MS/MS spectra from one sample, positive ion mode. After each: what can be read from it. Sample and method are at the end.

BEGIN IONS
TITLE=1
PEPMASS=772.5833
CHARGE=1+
69.0700 7 C5H9+
72.0805 30 C4H10N+
81.0698 17 C6H9+
83.0857 20 C6H11+
85.1010 3
95.0856 30 C7H11+
97.1013 21 C7H13+
109.1013 22 C8H13+
111.1168 10 C8H15+
121.1013 14 C9H13+
123.1169 10 C9H15+
135.1172 13 C10H15+
137.1322 4 C10H17+
149.1329 10 C11H17+
165.1639 5 C12H21+
170.0582 87 C4H13NO4P+
184.0738 62 C5H15NO4P+
247.2421 10 C18H31+
265.2534 31 C18H33O+
603.5355 89 C39H71O4+
772.5854 100 C43H83NO8P+ (precursor)
END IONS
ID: Composition C43H83NO8P+; not identified further. Confidence 0.99. RT 1244 s.

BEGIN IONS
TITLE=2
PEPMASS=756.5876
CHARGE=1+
115.0862 4
184.0737 72 C5H15NO4P+
302.2119 8 C19H28NO2+
321.2520 4
724.5603 60 C42H79NO6P+ loss of CH4O
756.5866 100 C43H83NO7P+ (precursor)
END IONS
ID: Best ion formula, uncertain: C43H83NO7P+. Confidence 0.81. RT 1329 s.

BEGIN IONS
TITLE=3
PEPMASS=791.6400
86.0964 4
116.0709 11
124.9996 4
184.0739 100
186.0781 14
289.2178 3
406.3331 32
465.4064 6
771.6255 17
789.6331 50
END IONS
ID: No annotation. RT 1249 s.

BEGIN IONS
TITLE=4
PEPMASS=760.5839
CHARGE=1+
86.0960 4
116.0705 6 C5H10NO2+
184.0733 100 C5H15NO4P+
406.3315 12 C25H44NO3+
END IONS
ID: Ion C42H83NO8P+, likely [M+H]+ of C42H82NO8P; structure open. Confidence 0.95. RT 1356 s.

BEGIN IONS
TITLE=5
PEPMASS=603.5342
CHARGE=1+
69.0697 5 C5H9+
81.0695 13 C6H9+
95.0856 21 C7H11+
109.1011 12 C8H13+
121.1011 7 C9H13+
135.1169 5 C10H15+
603.5327 100 C39H71O4+ (precursor)
END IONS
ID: Composition C39H71O4+; not identified further. Class: Glycerolipids. Confidence 1.00. RT 1268 s.

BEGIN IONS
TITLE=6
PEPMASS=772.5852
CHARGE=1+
69.0694 6 C5H9+
72.0803 19 C4H10N+
83.0851 21 C6H11+
95.0852 36 C7H11+
109.1012 23 C8H13+
115.0864 29
121.1009 20 C9H13+
135.1166 13 C10H15+
163.1481 5 C12H19+
184.0734 100 C5H15NO4P+
265.2538 26 C18H33O+
339.2899 11 C21H39O3+
603.5347 100 C39H71O4+
772.5827 59 C43H83NO8P+ (precursor)
END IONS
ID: Composition C43H83NO8P+; not identified further. Class: Glycerophospholipids. Confidence 0.99. RT 1288 s.

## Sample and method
Organism or sample type: Escherichia
Mass spectrometer: impact II
Extract: Lyophilized
Medium: agar
Strain: Cnat-2-31
Dataset: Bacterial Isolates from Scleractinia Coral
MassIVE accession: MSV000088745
